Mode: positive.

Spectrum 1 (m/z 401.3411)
81.069 (39), 97.100 (31), 111.118 (29), 121.065 (25), 125.133 (36), 137.060 (999, C8H9O2+), 138.064 (45), 149.096 (41, C10H13O+), 151.075 (59, C9H11O2+), 163.075 (117, C10H11O2+), 165.091 (41), 173.096 (54, C12H13O+), 177.092 (244), 178.094 (73), 191.106 (150, C12H15O2+), 193.122 (24), 399.323 (48), 401.340 (129, precursor)
ID: The ion is C27H45O2+. Likely class: Prenol lipids. (p = 0.99). Observed at 10.3 min.
Candidates for C27H44O2 [M+H]+, with the chance of each: CC(=CCCC1(C)CCc2cc(O)cc(C)c2O1)CCCC(C)CCCC(C)C 0.30 | none of these 0.70

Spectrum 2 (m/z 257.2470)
81.070 (15, C6H9+), 83.086 (25, C6H11+), 85.100 (27, C6H13+), 87.046 (20), 89.060 (57), 95.085 (17, C7H11+), 97.064 (31, C6H9O+), 97.101 (18, C7H13+), 103.075 (74, C5H11O2+), 117.090 (24, C6H13O2+), 125.094 (24), 131.105 (18, C7H15O2+), 139.149 (19), 145.123 (25), 195.174 (22, C13H23O+ loss of C3H10O), 205.179 (17), 241.227 (14), 257.247 (999, precursor)
ID: The ion is C16H33O2+. Possibly formed in the source. (p = 1.00). Observed at 10.3 min.

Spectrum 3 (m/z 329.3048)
83.085 (67, C6H11+), 95.085 (57, C7H11+), 97.065 (40, C6H9O+), 107.085 (76, C8H11+), 111.113 (34), 121.101 (113, C9H13+), 125.095 (34, C8H13O+), 135.116 (134, C10H15+), 149.132 (40, C11H17+), 163.146 (46), 177.164 (69), 247.242 (238, C18H31+ loss of C2H10O3), 248.243 (43), 265.250 (298, C18H33O+ loss of C2H8O2), 266.257 (54), 311.294 (999, C20H39O2+ loss of H2O), 312.296 (215), 313.301 (46)
ID: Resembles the [M+H]+ spectrum of Methyl 12-hydroxyoctadecanoate (CCCCCCC(O)CCCCCCCCCCC(=O)OC, m/z 315.2894); the precursor differs by +CH2. 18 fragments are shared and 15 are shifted. So [M+H]+ of C20H40O3. Probably one more CH2 (methylated form or homolog); the site is not known. Treat the relationship as a lead only. Observed at 10.4 min.

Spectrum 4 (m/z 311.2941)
81.069 (63, C6H9+), 83.086 (60, C6H11+), 95.085 (89, C7H11+), 97.066 (63), 97.100 (112, C7H13+), 109.099 (52), 111.081 (67, C7H11O+), 111.116 (68, C8H15+), 121.100 (100, C9H13+), 125.132 (44, C9H17+), 135.116 (153, C10H15+), 149.132 (102, C11H17+), 163.147 (67, C12H19+), 247.242 (440, C18H31+ loss of C2H8O2), 248.245 (67), 265.252 (552, C18H33O+ loss of C2H6O), 266.256 (133), 311.294 (999, precursor)
ID: C20H39O2+; most likely C20H38O2 as [M+H]+. No structure assigned. (p = 0.98). Observed at 10.4 min.

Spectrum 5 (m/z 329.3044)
81.069 (58, C6H9+), 83.085 (89, C6H11+), 95.084 (77, C7H11+), 97.101 (92, C7H13+), 109.101 (53, C8H13+), 111.082 (55), 111.116 (73, C8H15+), 121.101 (146, C9H13+), 125.095 (48, C8H13O+), 135.116 (80, C10H15+), 149.132 (95, C11H17+), 163.146 (64), 247.241 (268, C18H31+ loss of C2H10O3), 248.247 (60), 265.252 (350, C18H33O+ loss of C2H8O2), 266.255 (65), 311.294 (999, C20H39O2+ loss of H2O), 312.299 (245)
ID: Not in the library, but it fragments like Methyl 12-hydroxyoctadecanoate (CCCCCCC(O)CCCCCCCCCCC(=O)OC) offset by +14.0157 = +CH2. (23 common, 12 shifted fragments) Likely C20H40O3, observed as [M+H]+. Probably one more CH2 (methylated form or homolog); the site is not known. The link is tentative. Observed at 10.4 min.

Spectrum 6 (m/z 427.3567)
119.085 (192, C9H11+), 133.101 (166, C10H13+), 149.132 (226, C11H17+), 159.116 (245, C12H15+), 161.132 (186, C12H17+), 163.147 (207, C12H19+), 175.147 (399, C13H19+), 177.164 (285), 189.162 (369, C14H21+), 193.159 (375, C13H21O+), 201.163 (411, C15H21+), 207.173 (194, C14H23O+), 215.180 (587, C16H23+), 391.332 (214), 409.344 (622, C29H45O+ loss of H2O), 410.347 (221), 425.349 (258), 427.355 (999)
ID: The ion is C29H47O2+. (p = 1.00). Observed at 10.4 min.

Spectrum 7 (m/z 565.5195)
123.117 (62, C9H15+), 135.118 (75), 139.110 (60), 149.132 (89, C11H17+), 157.120 (69), 163.148 (49, C12H19+), 167.143 (107, C11H19O+), 177.164 (54, C13H21+), 213.183 (63), 247.242 (238, C18H31+), 265.252 (999, C18H33O+), 266.257 (140), 283.262 (838, C18H35O2+), 284.268 (112), 529.498 (220, C36H65O2+ loss of 2 H2O), 530.497 (55), 547.511 (108), 548.512 (49)
ID: The ion is C36H69O4+. (p = 1.00). Observed at 10.5 min.

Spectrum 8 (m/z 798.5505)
89.962 (30), 184.074 (79), 266.279 (38), 284.294 (38), 294.281 (39), 308.294 (62, C20H38NO+), 326.307 (63), 327.301 (32), 520.510 (75), 521.544 (33), 536.502 (47, C34H66NO3+), 537.510 (58), 538.519 (999, C34H68NO3+), 539.522 (335), 540.524 (67), 640.623 (52), 795.529 (29), 798.547 (105, precursor)
ID: C40H81NO12P+; most likely C40H80NO12P as [M+H]+. No structure assigned. (p = 0.93). Observed at 10.6 min.

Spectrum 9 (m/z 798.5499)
127.064 (33), 184.073 (110, C5H15NO4P+), 266.283 (53, C18H36N+), 284.292 (38), 308.291 (81), 309.294 (38), 326.306 (157, C20H40NO2+), 327.307 (49), 502.487 (32), 520.515 (70), 538.433 (42), 538.519 (999, C34H68NO3+), 539.521 (447), 540.526 (66), 622.602 (35), 675.427 (30), 795.581 (32), 796.525 (41)
ID: C40H81NO12P+; most likely C40H80NO12P as [M+H]+. No structure assigned. Likely class: Sphingolipids. (p = 0.92). Observed at 10.6 min.

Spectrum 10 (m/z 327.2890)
81.070 (59, C6H9+), 83.085 (80, C6H11+), 95.085 (79, C7H11+), 97.101 (105, C7H13+), 109.104 (32), 123.117 (114, C9H15+), 133.101 (31), 137.132 (39), 141.127 (249, C9H17O+), 142.131 (39), 245.228 (62), 246.228 (32), 253.253 (90), 263.236 (93, C18H31O+ loss of C2H8O2), 281.247 (88, C18H33O2+ loss of C2H6O), 299.257 (999, C18H35O3+ loss of C2H4), 300.259 (189), 327.289 (240, precursor)
ID: C20H39O3+; most likely C20H38O3 as [M+H]+. No structure assigned. (p = 0.97). Observed at 10.6 min.
Candidates for C20H38O3 [M+H]+, with the chance of each: ethyl 10-oxooctadecanoate, CCCCCCCCC(=O)CCCCCCCCC(=O)OCC 0.25 | none of these 0.75

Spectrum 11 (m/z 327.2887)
81.069 (53, C6H9+), 83.084 (45, C6H11+), 95.085 (50, C7H11+), 97.101 (69, C7H13+), 111.115 (53), 123.116 (75, C9H15+), 137.133 (47, C10H17+), 141.127 (286, C9H17O+), 142.130 (38), 147.117 (33), 235.241 (38), 245.227 (89, C18H29+ loss of C2H10O3), 253.251 (103, C17H33O+ loss of C3H6O2), 263.238 (86), 281.245 (103, C18H33O2+ loss of C2H6O), 299.258 (999, C18H35O3+ loss of C2H4), 300.261 (203), 327.288 (214, precursor)
ID: C20H39O3+; most likely C20H38O3 as [M+H]+. No structure assigned. (p = 0.99). Observed at 10.6 min.
Candidates for C20H38O3 [M+H]+, with the chance of each: ethyl 10-oxooctadecanoate, CCCCCCCCC(=O)CCCCCCCCC(=O)OCC 0.25 | none of these 0.75

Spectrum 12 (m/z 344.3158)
95.086 (52), 111.119 (73), 123.116 (125, C9H15+), 139.150 (59), 141.127 (300, C9H17O+), 142.131 (58), 165.126 (59), 175.148 (66, C13H19+), 247.246 (73), 253.253 (135, C17H33O+ loss of C3H9NO2), 281.247 (167, C18H33O2+ loss of C2H9NO), 282.252 (53), 283.262 (66, C18H35O2+ loss of C2H7NO), 299.257 (999, C18H35O3+ loss of C2H7N), 300.264 (156), 327.287 (784, C20H39O3+ loss of NH3), 328.296 (236), 329.288 (64)
ID: C20H42NO3+; most likely C20H38O3 as [M+NH4]+. No structure assigned. (p = 0.81). Observed at 10.6 min.

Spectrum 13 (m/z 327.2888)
81.070 (77, C6H9+), 83.084 (79, C6H11+), 95.086 (47, C7H11+), 97.101 (82, C7H13+), 109.101 (25), 111.115 (35), 123.116 (109, C9H15+), 125.133 (32), 137.130 (29), 141.127 (231, C9H17O+), 142.131 (38), 245.229 (69), 253.251 (109, C17H33O+ loss of C3H6O2), 263.236 (122, C18H31O+ loss of C2H8O2), 281.247 (111, C18H33O2+ loss of C2H6O), 299.257 (999, C18H35O3+ loss of C2H4), 300.260 (204), 327.288 (216, precursor)
ID: C20H39O3+; most likely C20H38O3 as [M+H]+. No structure assigned. (p = 0.99). Observed at 10.7 min.
Candidates for C20H38O3 [M+H]+, with the chance of each: ethyl 10-oxooctadecanoate, CCCCCCCCC(=O)CCCCCCCCC(=O)OCC 0.25 | none of these 0.75

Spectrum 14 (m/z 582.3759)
97.101 (78, C7H13+), 98.983 (73, H4O4P+), 106.048 (69), 125.134 (52), 137.060 (57, C8H9O2+), 149.027 (61), 155.011 (156, C3H8O5P+), 166.051 (173), 173.023 (96), 184.123 (48), 396.294 (49), 397.366 (999, C25H49O3+), 398.369 (210), 410.369 (154), 477.337 (83), 564.374 (332), 565.368 (57), 582.376 (611, precursor)
ID: The ion is C28H57NO9P+. Likely class: Glycerophospholipids. (p = 0.91). Observed at 10.7 min.

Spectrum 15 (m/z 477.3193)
89.030 (76), 137.057 (201), 145.023 (174), 173.131 (96, C13H17+), 175.024 (76, C6H7O6+), 177.053 (999, C10H9O3+), 178.059 (259), 197.082 (65), 262.233 (78), 313.271 (74, C19H37O3+), 351.153 (63), 354.184 (78), 377.358 (74), 390.350 (63), 459.050 (80), 474.983 (65), 475.312 (139), 475.381 (74)
ID: The ion is C28H45O6+. Likely class: Cinnamic acids and derivatives. (p = 0.93). Observed at 10.9 min.

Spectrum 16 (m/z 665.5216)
252.255 (41), 294.278 (75, C19H36NO+), 298.263 (27), 308.294 (38), 312.290 (113, C19H38NO2+), 326.304 (56, C20H40NO2+), 387.259 (33), 507.496 (71), 522.496 (105), 523.477 (98), 524.503 (999, C33H66NO3+), 525.505 (244), 526.502 (33), 530.877 (28), 662.524 (64), 663.446 (38), 663.512 (169), 665.522 (466, precursor)
ID: C35H74N2O7P+; most likely C35H73N2O7P as [M+H]+. No structure assigned. (p = 0.91). Observed at 11.0 min.

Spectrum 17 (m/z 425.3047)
81.069 (697, C6H9+), 95.086 (546, C7H11+), 109.100 (190, C8H13+), 111.116 (252, C8H15+), 121.101 (549, C9H13+), 123.118 (315), 135.118 (385), 137.129 (395), 147.117 (320, C11H15+), 149.133 (445, C11H17+), 167.070 (999, C9H11O3+), 168.071 (239), 207.101 (224, C12H15O3+), 233.119 (367), 259.237 (294), 275.161 (232), 423.350 (203), 425.302 (710, precursor)
ID: The ion is C28H41O3+. (p = 0.92). Observed at 11.2 min.

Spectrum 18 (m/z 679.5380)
184.072 (53, C5H15NO4P+), 312.291 (76), 326.306 (92, C20H40NO2+), 363.182 (65), 495.257 (46), 521.507 (50), 536.505 (591), 537.502 (315), 538.456 (55, C29H65NO5P+), 538.519 (999, C34H68NO3+), 539.522 (221), 540.532 (77, C34H70NO3+), 551.329 (47), 607.395 (61), 663.445 (172), 664.456 (120), 677.513 (158), 679.538 (358, precursor)
ID: The ion is C36H76N2O7P+. Likely class: Organic phosphoric acids and derivatives. (p = 0.97). Observed at 11.5 min.

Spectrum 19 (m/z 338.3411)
83.085 (36, C6H11+), 85.099 (18), 95.085 (23, C7H11+), 97.101 (45, C7H13+), 100.074 (19), 111.117 (25, C8H15+), 114.091 (38, C6H12NO+), 121.099 (19), 125.134 (21), 128.106 (18, C7H14NO+), 135.116 (18, C10H15+), 149.131 (18, C11H17+), 170.153 (25, C10H20NO+), 198.183 (27), 303.306 (36), 321.315 (103, C22H41O+ loss of NH3), 322.317 (38), 338.340 (999, precursor)
ID: C22H44NO+; most likely C22H43NO as [M+H]+. No structure assigned. (p = 0.97). Observed at 11.5 min.

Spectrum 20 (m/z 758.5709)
124.999 (30), 126.003 (13), 184.040 (15), 184.073 (999, C5H15NO4P+), 185.076 (55), 755.530 (12), 758.570 (470, precursor)
ID: [M+H]+ of PC 34:2, C42H80NO8P (rule-based lipid annotation). Observed at 11.6 min.

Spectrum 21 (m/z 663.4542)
251.045 (62), 307.107 (88), 327.078 (216), 328.075 (65), 383.138 (329, C22H24O4P+), 384.145 (75), 439.200 (415, C26H32O4P+), 440.209 (111, C26H33O4P+•), 495.203 (33), 495.264 (609, C30H40O4P+), 496.267 (195), 523.484 (37), 551.328 (535, C34H48O4P+), 552.329 (153), 607.390 (401, C38H56O4P+ loss of C4H8), 608.395 (136), 609.390 (47), 663.454 (999, precursor)
ID: Tris(2,4-di-tert-butylphenyl)phosphate, C42H63O4P, [M+H]+, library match (level 2). SMILES CC(C)(C)c1cc(C(C)(C)C)ccc1OP(=O)(Oc1ccc(C(C)(C)C)cc1C(C)(C)C)Oc1ccc(C(C)(C)C)cc1C(C)(C)C. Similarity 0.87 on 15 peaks. Observed at 11.7 min.

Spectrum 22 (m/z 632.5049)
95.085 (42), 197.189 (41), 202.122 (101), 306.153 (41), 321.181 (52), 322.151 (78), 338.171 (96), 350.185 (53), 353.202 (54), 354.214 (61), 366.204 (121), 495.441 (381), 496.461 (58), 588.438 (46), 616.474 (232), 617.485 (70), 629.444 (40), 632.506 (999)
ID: Not annotated. Observed at 11.7 min.

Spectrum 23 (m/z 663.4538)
87.044 (25), 251.046 (93), 252.051 (28), 327.078 (134), 383.141 (128, C22H24O4P+), 384.140 (39), 439.201 (286, C26H32O4P+), 440.205 (67), 495.266 (547, C30H40O4P+), 496.270 (146), 497.271 (25), 551.329 (365, C34H48O4P+), 552.333 (160), 553.329 (52), 607.391 (320, C38H56O4P+ loss of C4H8), 608.391 (114), 609.392 (24), 663.454 (999, precursor)
ID: Tris(2,4-di-tert-butylphenyl)phosphate, C42H63O4P, [M+H]+, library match (level 2). SMILES c1c(C(C)(C)C)ccc(OP(=O)(Oc2ccc(C(C)(C)C)cc2C(C)(C)C)Oc2ccc(C(C)(C)C)cc2C(C)(C)C)c1C(C)(C)C. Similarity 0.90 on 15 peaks. Observed at 11.7 min.

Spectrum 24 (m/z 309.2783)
81.069 (135, C6H9+), 83.084 (110, C6H11+), 95.086 (144), 97.103 (161), 109.100 (141, C8H13+), 111.116 (183, C8H15+), 121.101 (122, C9H13+), 123.117 (158, C9H15+), 135.118 (87), 151.148 (96, C11H19+), 163.147 (125, C12H19+), 167.145 (93), 219.210 (88, C16H27+ loss of C4H10O2), 245.225 (669, C18H29+ loss of C2H8O2), 246.227 (177), 263.236 (999, C18H31O+ loss of C2H6O), 264.239 (129), 309.277 (471, precursor)
ID: C20H37O2+; most likely C20H36O2 as [M+H]+. No structure assigned. Likely class: Fatty Acyls. (p = 0.95). Observed at 11.7 min.

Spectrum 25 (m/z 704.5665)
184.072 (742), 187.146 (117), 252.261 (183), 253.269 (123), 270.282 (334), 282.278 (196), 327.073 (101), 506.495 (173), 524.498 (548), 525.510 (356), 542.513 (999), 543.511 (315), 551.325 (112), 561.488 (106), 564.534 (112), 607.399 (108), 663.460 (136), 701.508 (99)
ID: Unknown. Observed at 11.7 min.

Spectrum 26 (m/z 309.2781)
83.085 (179, C6H11+), 93.070 (123, C7H9+), 95.085 (105, C7H11+), 97.100 (152, C7H13+), 109.100 (148, C8H13+), 121.101 (141, C9H13+), 123.117 (91, C9H15+), 133.101 (132, C10H13+), 157.121 (84, C9H17O2+), 161.131 (112, C12H17+), 165.161 (143), 167.144 (113), 179.179 (116, C13H23+), 189.160 (92), 245.225 (619, C18H29+ loss of C2H8O2), 263.236 (999, C18H31O+ loss of C2H6O), 264.240 (236), 309.277 (801, precursor)
ID: C20H37O2+; most likely C20H36O2 as [M+H]+. No structure assigned. Likely class: Fatty Acyls. (p = 0.95). Observed at 11.7 min.

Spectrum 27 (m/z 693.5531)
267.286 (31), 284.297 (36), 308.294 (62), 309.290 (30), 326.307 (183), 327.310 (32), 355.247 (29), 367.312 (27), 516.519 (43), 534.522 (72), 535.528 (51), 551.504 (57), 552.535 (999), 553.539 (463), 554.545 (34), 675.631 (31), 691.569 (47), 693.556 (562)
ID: No confident match or formula. Observed at 11.8 min.

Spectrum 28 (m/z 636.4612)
95.085 (48, C7H11+), 197.186 (43), 202.123 (43, C13H16NO+), 271.226 (48, C16H31O3+), 322.139 (46, C13H25NO6P+), 338.166 (72), 349.171 (43), 350.178 (43), 366.199 (69), 367.207 (49), 495.439 (999, C31H59O4+), 496.444 (308), 497.447 (108), 632.494 (72), 633.508 (809), 634.426 (62), 634.509 (157), 636.459 (312, precursor)
ID: Lipid: PE 28:0 (C33H66NO8P, [M+H]+). Observed at 11.8 min.

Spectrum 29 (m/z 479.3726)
85.101 (367, C6H13+), 89.058 (123), 125.058 (177), 151.076 (260, C9H11O2+), 153.054 (999, C8H9O3+), 165.090 (276, C10H13O2+), 191.103 (126), 265.181 (168), 279.195 (128, C17H27O3+), 293.210 (187, C18H29O3+), 307.224 (143), 335.258 (146, C21H35O3+), 391.320 (135, C25H43O3+ loss of C4H8O2), 419.355 (662), 420.353 (145), 459.302 (145), 461.359 (193, C29H49O4+ loss of H2O), 479.373 (853, precursor)
ID: C29H51O5+; most likely C29H50O5 as [M+H]+. No structure assigned. (p = 0.92). Observed at 11.8 min.

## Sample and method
Organism: Mus musculus
MS platform: maXis
Dataset: CalTech murine model autism study
